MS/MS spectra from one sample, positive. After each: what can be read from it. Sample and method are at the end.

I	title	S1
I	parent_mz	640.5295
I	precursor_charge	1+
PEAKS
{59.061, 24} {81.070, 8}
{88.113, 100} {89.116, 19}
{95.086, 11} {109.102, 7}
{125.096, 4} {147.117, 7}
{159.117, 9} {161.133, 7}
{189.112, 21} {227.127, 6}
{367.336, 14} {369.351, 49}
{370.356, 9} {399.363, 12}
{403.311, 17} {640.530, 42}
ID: The ion is C41H70NO4+. Estimated probability 0.90. tR 559 s.
Assigned peaks: 640.530 C41H70NO4+ (precursor); 403.311 C25H41NO3+•; 399.363 C28H47O+; 369.351 C27H45+; 367.336 C27H43+; 227.127 C12H19O4+; 189.112 C9H17O4+; 161.133 C12H17+; 159.117 C12H15+; 147.117 C11H15+; 109.102 C8H13+; 95.086 C7H11+; 81.070 C6H9+

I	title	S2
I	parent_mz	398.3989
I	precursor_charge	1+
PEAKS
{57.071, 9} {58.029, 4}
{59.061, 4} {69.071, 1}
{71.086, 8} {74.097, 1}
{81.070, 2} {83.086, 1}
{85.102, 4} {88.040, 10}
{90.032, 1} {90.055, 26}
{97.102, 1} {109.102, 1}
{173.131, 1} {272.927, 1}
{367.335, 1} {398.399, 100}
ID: Likely formula C25H51NO2 ([M+H]+, ion C25H52NO2+). Estimated probability 0.93. tR 586 s.
Assigned peaks: 398.399 C25H52NO2+ (precursor); 109.102 C8H13+; 90.055 C3H8NO2+; 88.040 C3H6NO2+; 85.102 C6H13+; 81.070 C6H9+; 71.086 C5H11+; 69.071 C5H9+; 58.029 C2H4NO+; 57.071 C4H9+

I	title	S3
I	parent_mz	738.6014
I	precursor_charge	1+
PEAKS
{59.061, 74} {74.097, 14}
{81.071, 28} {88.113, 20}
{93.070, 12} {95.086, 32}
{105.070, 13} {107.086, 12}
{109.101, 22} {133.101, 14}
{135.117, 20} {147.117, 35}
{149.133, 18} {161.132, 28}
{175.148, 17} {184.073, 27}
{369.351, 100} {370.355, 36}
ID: The ion is C47H80NO5+. Estimated probability 0.93. tR 621 s.
Assigned peaks: 369.351 C27H45+; 175.148 C13H19+; 161.132 C12H17+; 149.133 C11H17+; 147.117 C11H15+; 135.117 C10H15+; 133.101 C10H13+; 109.101 C8H13+; 107.086 C8H11+; 105.070 C8H9+; 95.086 C7H11+; 93.070 C7H9+; 81.071 C6H9+

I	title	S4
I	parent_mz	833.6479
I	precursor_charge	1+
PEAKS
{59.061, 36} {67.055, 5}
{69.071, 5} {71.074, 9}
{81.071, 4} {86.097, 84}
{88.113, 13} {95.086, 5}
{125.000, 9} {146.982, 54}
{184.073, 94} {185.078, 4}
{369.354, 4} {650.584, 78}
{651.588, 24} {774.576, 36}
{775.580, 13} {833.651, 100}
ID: The ion is C47H91N2NaO6P+. Estimated probability 0.93. tR 621 s.
Assigned peaks: 833.651 C47H91N2NaO6P+ (precursor); 774.576 C44H82NNaO6P+ (loss of C3H9N); 369.354 C27H45+; 146.982 C2H5NaO4P+; 95.086 C7H11+; 88.113 C5H14N+; 86.097 C5H12N+; 81.071 C6H9+; 69.071 C5H9+; 67.055 C5H7+; 59.061 C2H7N2+

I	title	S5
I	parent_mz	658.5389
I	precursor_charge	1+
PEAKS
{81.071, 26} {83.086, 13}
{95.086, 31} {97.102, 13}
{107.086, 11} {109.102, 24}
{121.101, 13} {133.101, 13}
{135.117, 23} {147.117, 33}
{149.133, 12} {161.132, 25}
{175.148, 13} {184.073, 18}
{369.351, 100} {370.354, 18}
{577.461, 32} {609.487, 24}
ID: Likely formula C41H68O5 ([M+NH4]+, ion C41H72NO5+). Estimated probability 0.94. tR 628 s.
Assigned peaks: 609.487 C40H65O4+ (loss of CH7NO); 577.461 C39H61O3+ (loss of C2H11NO2); 369.351 C27H45+; 175.148 C13H19+; 161.132 C12H17+; 149.133 C11H17+; 147.117 C11H15+; 135.117 C10H15+; 133.101 C10H13+; 121.101 C9H13+; 109.102 C8H13+; 107.086 C8H11+; 97.102 C7H13+; 95.086 C7H11+; 83.086 C6H11+; 81.071 C6H9+

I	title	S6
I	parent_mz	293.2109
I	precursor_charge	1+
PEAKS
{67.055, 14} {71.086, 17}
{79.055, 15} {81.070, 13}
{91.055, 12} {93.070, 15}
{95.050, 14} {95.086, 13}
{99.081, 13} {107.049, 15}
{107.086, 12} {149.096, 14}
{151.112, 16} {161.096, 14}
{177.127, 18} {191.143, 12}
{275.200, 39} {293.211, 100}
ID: The ion is C18H29O3+. Estimated probability 1.00. tR 648 s.
Assigned peaks: 293.211 C18H29O3+ (precursor); 275.200 C18H27O2+ (loss of H2O); 191.143 C13H19O+ (loss of C5H10O2); 177.127 C12H17O+ (loss of C6H12O2); 161.096 C11H13O+ (loss of C7H16O2); 151.112 C10H15O+ (loss of C8H14O2); 149.096 C10H13O+ (loss of C8H16O2); 107.086 C8H11+ (loss of C10H18O3); 107.049 C7H7O+ (loss of C11H22O2); 99.081 C6H11O+ (loss of C12H18O2); 95.086 C7H11+ (loss of C11H18O3); 95.050 C6H7O+ (loss of C12H22O2); 93.070 C7H9+; 91.055 C7H7+; 81.070 C6H9+; 79.055 C6H7+; 71.086 C5H11+; 67.055 C5H7+

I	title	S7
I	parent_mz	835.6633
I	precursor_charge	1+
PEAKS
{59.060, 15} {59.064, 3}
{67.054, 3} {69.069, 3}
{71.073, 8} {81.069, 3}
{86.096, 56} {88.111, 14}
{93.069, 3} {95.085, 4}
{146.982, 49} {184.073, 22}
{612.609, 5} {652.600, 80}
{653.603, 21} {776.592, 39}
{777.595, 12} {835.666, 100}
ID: Lipid SM 42:2;O2 (C47H93N2O6P, [M+Na]+); chains and positions are not fixed. Estimated probability 0.91. tR 652 s.
Assigned peaks: 835.666 C47H93N2NaO6P+ (precursor); 776.592 C44H84NNaO6P+ (loss of C3H9N); 146.982 C2H5NaO4P+; 95.085 C7H11+; 88.111 C5H14N+; 86.096 C5H12N+; 67.054 C5H7+; 59.060 C2H7N2+

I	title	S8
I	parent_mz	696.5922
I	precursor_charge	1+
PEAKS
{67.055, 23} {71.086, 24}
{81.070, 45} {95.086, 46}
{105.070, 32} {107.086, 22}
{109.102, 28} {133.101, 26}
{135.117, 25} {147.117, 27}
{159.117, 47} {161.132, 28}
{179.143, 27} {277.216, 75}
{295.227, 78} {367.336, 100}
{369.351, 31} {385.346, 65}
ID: Likely formula C45H74O4 ([M+NH4]+, ion C45H78NO4+). Likely class: Steroids and steroid derivatives. Estimated probability 0.95. tR 653 s.
Assigned peaks: 385.346 C27H45O+; 369.351 C27H45+; 367.336 C27H43+; 295.227 C18H31O3+; 277.216 C18H29O2+; 179.143 C12H19O+; 161.132 C12H17+; 159.117 C12H15+; 147.117 C11H15+; 135.117 C10H15+; 133.101 C10H13+; 109.102 C8H13+; 107.086 C8H11+; 105.070 C8H9+; 95.086 C7H11+; 81.070 C6H9+; 71.086 C5H11+; 67.055 C5H7+

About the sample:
Organism: Homo sapiens
Extract: chloroform/methanol (2:1)
Material: plasma
Data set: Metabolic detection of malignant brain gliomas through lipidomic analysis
Keywords: Malignant brain gliomas, Lipidomics
